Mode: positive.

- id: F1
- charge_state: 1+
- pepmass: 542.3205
x: 86.097 | rel_int: 0.12 | annotation: C5H12N+
x: 90.022 | rel_int: 0.05
x: 93.070 | rel_int: 0.06 | annotation: C7H9+
x: 104.107 | rel_int: 1.00 | annotation: C5H14NO+
x: 107.086 | rel_int: 0.05 | annotation: C8H11+
x: 113.935 | rel_int: 0.09
x: 124.986 | rel_int: 0.08
x: 143.106 | rel_int: 0.10 | annotation: C8H15O2+
x: 146.982 | rel_int: 0.28 | annotation: C2H5NaO4P+
x: 211.777 | rel_int: 0.07
x: 337.273 | rel_int: 0.25
x: 431.906 | rel_int: 0.07
x: 483.247 | rel_int: 0.41 | annotation: C23H41NaO7P+
//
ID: C26H50NNaO7P+; most likely C26H50NO7P as [M+Na]+. No structure assigned. Likely class: Glycerophospholipids. Retention 9.1 min.

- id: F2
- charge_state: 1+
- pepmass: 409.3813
x: 67.055 | rel_int: 0.12 | annotation: C5H7+
x: 69.070 | rel_int: 0.10 | annotation: C5H9+
x: 81.070 | rel_int: 0.47 | annotation: C6H9+
x: 83.086 | rel_int: 0.11 | annotation: C6H11+
x: 93.070 | rel_int: 0.11 | annotation: C7H9+
x: 95.086 | rel_int: 0.93 | annotation: C7H11+
x: 105.070 | rel_int: 0.09 | annotation: C8H9+
x: 107.086 | rel_int: 0.30 | annotation: C8H11+
x: 109.101 | rel_int: 0.86 | annotation: C8H13+
x: 119.086 | rel_int: 0.20 | annotation: C9H11+
x: 121.101 | rel_int: 0.37 | annotation: C9H13+
x: 123.117 | rel_int: 0.57 | annotation: C9H15+
x: 133.101 | rel_int: 0.17 | annotation: C10H13+
x: 135.117 | rel_int: 0.39 | annotation: C10H15+
x: 137.132 | rel_int: 0.30 | annotation: C10H17+
x: 147.117 | rel_int: 0.21 | annotation: C11H15+
x: 149.132 | rel_int: 0.61 | annotation: C11H17+
x: 161.132 | rel_int: 0.26 | annotation: C12H17+
x: 163.148 | rel_int: 0.58 | annotation: C12H19+
x: 175.148 | rel_int: 0.17 | annotation: C13H19+
x: 177.163 | rel_int: 0.24 | annotation: C13H21+
x: 189.164 | rel_int: 0.27 | annotation: C14H21+
x: 191.179 | rel_int: 1.00 | annotation: C14H23+
x: 203.179 | rel_int: 0.28 | annotation: C15H23+
x: 205.194 | rel_int: 0.17 | annotation: C15H25+
x: 217.195 | rel_int: 0.53 | annotation: C16H25+
x: 219.210 | rel_int: 0.18 | annotation: C16H27+
x: 409.383 | rel_int: 0.15 | annotation: C30H49+ precursor
//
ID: Composition C30H49+; not identified further. Retention 9.6 min.

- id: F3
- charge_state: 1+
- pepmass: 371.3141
x: 55.055 | rel_int: 0.05 | annotation: C4H7+
x: 57.070 | rel_int: 0.13 | annotation: C4H9+
x: 58.005 | rel_int: 0.02
x: 71.086 | rel_int: 0.09 | annotation: C5H11+
x: 80.032 | rel_int: 0.02
x: 83.050 | rel_int: 0.32 | annotation: C5H7O+
x: 101.060 | rel_int: 0.94 | annotation: C5H9O2+
x: 111.044 | rel_int: 1.00 | annotation: C6H7O2+
x: 112.047 | rel_int: 0.03
x: 129.054 | rel_int: 0.97 | annotation: C6H9O3+
x: 147.064 | rel_int: 0.18 | annotation: C6H11O4+
x: 248.016 | rel_int: 0.03
//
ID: [M+H]+, C22H42O4, C(=O)(CCCCC(=O)OCC(CC)CCCC)OCC(CC)CCCC, Di(2-ethylhexyl) adipate [level 2]. Compound class: Lipids and lipid-like molecules > Fatty Acyls. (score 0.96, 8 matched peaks). Retention 12.5 min.

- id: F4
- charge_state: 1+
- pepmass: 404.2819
x: 59.061 | rel_int: 0.10
x: 97.967 | rel_int: 0.04
x: 140.037 | rel_int: 1.00 | annotation: C3H10NO3S+
x: 160.140 | rel_int: 0.05
x: 261.953 | rel_int: 0.05
x: 325.269 | rel_int: 0.06
x: 372.096 | rel_int: 0.11
//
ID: C21H42NO4S+; most likely C21H41NO4S as [M+H]+. No structure assigned. Likely class: Fatty Acyls. Retention 13.9 min.
Candidates for C21H41NO4S [M+H]+, with the chance of each: 2-[methyl-[(Z)-octadec-9-enoyl]amino]ethanesulfonic acid, CCCCCCCCC=CCCCCCCCC(=O)N(C)CCS(=O)(=O)O: 0.54 | not listed: 0.46

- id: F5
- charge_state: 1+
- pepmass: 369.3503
x: 67.055 | rel_int: 0.12 | annotation: C5H7+
x: 69.070 | rel_int: 0.15 | annotation: C5H9+
x: 79.055 | rel_int: 0.05 | annotation: C6H7+
x: 81.070 | rel_int: 0.36 | annotation: C6H9+
x: 93.070 | rel_int: 0.13 | annotation: C7H9+
x: 95.086 | rel_int: 0.60 | annotation: C7H11+
x: 97.102 | rel_int: 0.07 | annotation: C7H13+
x: 107.086 | rel_int: 0.23 | annotation: C8H11+
x: 109.101 | rel_int: 0.47 | annotation: C8H13+
x: 111.117 | rel_int: 0.09 | annotation: C8H15+
x: 121.101 | rel_int: 0.25 | annotation: C9H13+
x: 123.117 | rel_int: 0.32 | annotation: C9H15+
x: 135.117 | rel_int: 0.24 | annotation: C10H15+
x: 137.132 | rel_int: 0.16 | annotation: C10H17+
x: 147.117 | rel_int: 0.06 | annotation: C11H15+
x: 149.132 | rel_int: 1.00 | annotation: C11H17+
x: 150.135 | rel_int: 0.11
x: 161.132 | rel_int: 0.20 | annotation: C12H17+
x: 163.148 | rel_int: 0.41 | annotation: C12H19+
x: 175.148 | rel_int: 0.11 | annotation: C13H19+
x: 177.163 | rel_int: 0.13 | annotation: C13H21+
x: 179.143 | rel_int: 0.06
x: 189.164 | rel_int: 0.06 | annotation: C14H21+
x: 191.180 | rel_int: 0.07 | annotation: C14H23+
x: 205.195 | rel_int: 0.07 | annotation: C15H25+
x: 219.211 | rel_int: 0.09 | annotation: C16H27+
x: 273.257 | rel_int: 0.08 | annotation: C20H33+
x: 369.350 | rel_int: 0.39 | annotation: C27H45+ precursor
//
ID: Composition C27H45+; not identified further. Likely class: Steroids and steroid derivatives. Retention 9.4 min.

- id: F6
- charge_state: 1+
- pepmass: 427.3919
x: 67.055 | rel_int: 0.06 | annotation: C5H7+
x: 81.070 | rel_int: 0.32 | annotation: C6H9+
x: 93.070 | rel_int: 0.08 | annotation: C7H9+
x: 95.086 | rel_int: 0.56 | annotation: C7H11+
x: 107.086 | rel_int: 0.16 | annotation: C8H11+
x: 109.101 | rel_int: 0.40 | annotation: C8H13+
x: 114.091 | rel_int: 0.06
x: 119.085 | rel_int: 0.08 | annotation: C9H11+
x: 121.101 | rel_int: 0.20 | annotation: C9H13+
x: 123.117 | rel_int: 0.26 | annotation: C9H15+
x: 133.101 | rel_int: 0.06 | annotation: C10H13+
x: 135.117 | rel_int: 0.29 | annotation: C10H15+
x: 137.132 | rel_int: 0.47 | annotation: C10H17+
x: 147.116 | rel_int: 0.09 | annotation: C11H15+
x: 149.132 | rel_int: 0.33 | annotation: C11H17+
x: 161.132 | rel_int: 0.10 | annotation: C12H17+
x: 163.148 | rel_int: 0.28 | annotation: C12H19+
x: 175.148 | rel_int: 0.08 | annotation: C13H19+
x: 177.163 | rel_int: 0.08 | annotation: C13H21+
x: 189.163 | rel_int: 0.08 | annotation: C14H21+
x: 191.179 | rel_int: 1.00 | annotation: C14H23+
x: 192.182 | rel_int: 0.09
x: 203.179 | rel_int: 0.16 | annotation: C15H23+
x: 205.195 | rel_int: 0.11 | annotation: C15H25+
x: 217.195 | rel_int: 0.16 | annotation: C16H25+
x: 229.194 | rel_int: 0.10 | annotation: C17H25+
x: 231.210 | rel_int: 0.06 | annotation: C17H27+
x: 409.382 | rel_int: 0.08 | annotation: C30H49+
//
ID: C30H51O+; most likely C30H50O as [M+H]+. No structure assigned. Likely class: Prenol lipids. Retention 9.4 min.
Candidates for C30H50O [M+H]+, with the chance of each: Friedelin, CC1C(=O)CCC2C1(C)CCC1C2(C)CCC2(C)C3CC(C)(C)CCC3(C)CCC12C: 0.48 | Germanicol, CC1(C)C=C2C3CCC4C5(C)CCC(O)C(C)(C)C5CCC4(C)C3(C)CCC2(C)CC1: 0.08 | CC1C(=O)CCC2C1(C)CCC1(C)C3(C)CCC4(C)CCC(C)(C)CC4C3CCC21C: 0.05 | CC1CC(C)(C)CC2C1CCC1(C)C3CCC4(C)C(C)C(=O)CCC4C3(C)CCC21C: 0.03 | not listed: 0.36

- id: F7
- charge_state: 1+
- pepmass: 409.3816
x: 67.055 | rel_int: 0.14 | annotation: C5H7+
x: 69.071 | rel_int: 0.15 | annotation: C5H9+
x: 81.070 | rel_int: 0.48 | annotation: C6H9+
x: 83.086 | rel_int: 0.10 | annotation: C6H11+
x: 93.070 | rel_int: 0.17 | annotation: C7H9+
x: 95.086 | rel_int: 0.99 | annotation: C7H11+
x: 107.086 | rel_int: 0.27 | annotation: C8H11+
x: 109.101 | rel_int: 1.00 | annotation: C8H13+
x: 119.086 | rel_int: 0.20 | annotation: C9H11+
x: 121.101 | rel_int: 0.47 | annotation: C9H13+
x: 123.117 | rel_int: 0.65 | annotation: C9H15+
x: 133.101 | rel_int: 0.20 | annotation: C10H13+
x: 135.117 | rel_int: 0.46 | annotation: C10H15+
x: 137.132 | rel_int: 0.31 | annotation: C10H17+
x: 147.117 | rel_int: 0.24 | annotation: C11H15+
x: 149.132 | rel_int: 0.63 | annotation: C11H17+
x: 161.132 | rel_int: 0.31 | annotation: C12H17+
x: 163.148 | rel_int: 0.58 | annotation: C12H19+
x: 175.148 | rel_int: 0.16 | annotation: C13H19+
x: 177.163 | rel_int: 0.19 | annotation: C13H21+
x: 189.163 | rel_int: 0.24 | annotation: C14H21+
x: 191.179 | rel_int: 1.00 | annotation: C14H23+
x: 203.179 | rel_int: 0.31 | annotation: C15H23+
x: 205.195 | rel_int: 0.17 | annotation: C15H25+
x: 217.195 | rel_int: 0.53 | annotation: C16H25+
x: 219.210 | rel_int: 0.20 | annotation: C16H27+
x: 231.211 | rel_int: 0.10 | annotation: C17H27+
x: 409.382 | rel_int: 0.20 | annotation: C30H49+ precursor
//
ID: Composition C30H49+; not identified further. Retention 9.1 min.

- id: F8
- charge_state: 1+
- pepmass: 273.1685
x: 57.070 | rel_int: 0.05 | annotation: C4H9+
x: 67.982 | rel_int: 0.05
x: 69.034 | rel_int: 1.00 | annotation: C4H5O+
x: 79.954 | rel_int: 0.05
x: 81.070 | rel_int: 0.14 | annotation: C6H9+
x: 95.085 | rel_int: 0.13 | annotation: C7H11+
x: 109.101 | rel_int: 0.07 | annotation: C8H13+
x: 115.039 | rel_int: 0.92 | annotation: C5H7O3+
x: 119.085 | rel_int: 0.07 | annotation: C9H11+
x: 121.101 | rel_int: 0.11 | annotation: C9H13+
x: 171.101 | rel_int: 0.28 | annotation: C9H15O3+
x: 177.163 | rel_int: 0.06 | annotation: C13H21+
x: 182.204 | rel_int: 0.07
x: 199.148 | rel_int: 0.08
x: 208.938 | rel_int: 0.08
x: 230.250 | rel_int: 0.06
x: 231.213 | rel_int: 0.09
x: 255.065 | rel_int: 0.27
x: 255.174 | rel_int: 0.13
x: 258.051 | rel_int: 0.09
x: 273.165 | rel_int: 0.78
//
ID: C14H25O5+; most likely C14H24O5 as [M+H]+. No structure assigned. Retention 9.4 min.
Candidates for C14H24O5 [M+H]+, with the chance of each: dibutyl oxolane-2,5-dicarboxylate, CCCCOC(=O)C1CCC(C(=O)OCCCC)O1: 0.54 | bis(2-methylpropyl) oxolane-2,5-dicarboxylate, CC(C)COC(=O)C1CCC(C(=O)OCC(C)C)O1: 0.06 | not listed: 0.40

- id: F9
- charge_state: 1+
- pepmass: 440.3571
x: 57.071 | rel_int: 0.13 | annotation: C4H9+
x: 64.946 | rel_int: 0.05
x: 71.086 | rel_int: 0.11 | annotation: C5H11+
x: 78.897 | rel_int: 0.05
x: 89.060 | rel_int: 1.00 | annotation: C4H9O2+
x: 133.086 | rel_int: 0.35 | annotation: C6H13O3+
x: 177.112 | rel_int: 0.07 | annotation: C8H17O4+
x: 262.707 | rel_int: 0.07
x: 394.260 | rel_int: 0.07
//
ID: C22H50NO7+; most likely C22H46O7 as [M+NH4]+. No structure assigned. Likely class: Organooxygen compounds. Retention 9.5 min.
Candidates for C22H46O7 [M+NH4]+, with the chance of each: CCCCCCCCC(C)OCCOCCOCCOCCOCCOCCO (in silico): 0.09 | CCCCCCCCCCOCCOCCOCCOCCOCCOCCO: 0.07 | CCCCCCC(CCC)OCCOCCOCCOCCOCCOCCO: 0.04 | CCCCCC(CCCC)OCCOCCOCCOCCOCCOCCO: 0.03 | CCCCCCCC(CC)OCCOCCOCCOCCOCCOCCO (in silico): 0.03 | not listed: 0.74

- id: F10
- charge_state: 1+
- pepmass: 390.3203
x: 57.071 | rel_int: 0.35 | annotation: C4H9+
x: 67.055 | rel_int: 0.36 | annotation: C5H7+
x: 69.071 | rel_int: 0.53 | annotation: C5H9+
x: 71.086 | rel_int: 0.40 | annotation: C5H11+
x: 75.027 | rel_int: 0.21
x: 81.070 | rel_int: 1.00 | annotation: C6H9+
x: 83.086 | rel_int: 0.44 | annotation: C6H11+
x: 85.102 | rel_int: 0.12 | annotation: C6H13+
x: 95.086 | rel_int: 0.90 | annotation: C7H11+
x: 97.101 | rel_int: 0.67 | annotation: C7H13+
x: 109.101 | rel_int: 0.44 | annotation: C8H13+
x: 111.117 | rel_int: 0.19 | annotation: C8H15+
x: 117.073 | rel_int: 0.12
x: 121.101 | rel_int: 0.19 | annotation: C9H13+
x: 123.117 | rel_int: 0.24 | annotation: C9H15+
x: 135.117 | rel_int: 0.11 | annotation: C10H15+
x: 137.133 | rel_int: 0.22 | annotation: C10H17+
x: 147.117 | rel_int: 0.11 | annotation: C11H15+
x: 149.023 | rel_int: 1.00
x: 151.112 | rel_int: 0.11 | annotation: C10H15O+
x: 155.143 | rel_int: 0.29 | annotation: C10H19O+
x: 235.242 | rel_int: 0.10
x: 245.226 | rel_int: 0.62 | annotation: C18H29+
x: 253.252 | rel_int: 0.40 | annotation: C17H33O+
x: 263.237 | rel_int: 0.46 | annotation: C18H31O+
x: 281.248 | rel_int: 0.32 | annotation: C18H33O2+
x: 299.259 | rel_int: 0.30 | annotation: C18H35O3+
x: 355.283 | rel_int: 0.98 | annotation: C21H39O4+
//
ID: C21H44NO5+; most likely C21H40O5 as [M+NH4]+. No structure assigned. Retention 9.9 min.

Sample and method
Listed for the study as a whole: Bacteria, Fungi
MS platform: Q Exactive Plus
Setting: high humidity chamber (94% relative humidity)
Material: building material coupon swab
Study: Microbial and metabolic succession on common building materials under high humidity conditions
Keywords: metabolomics, built environment
Repository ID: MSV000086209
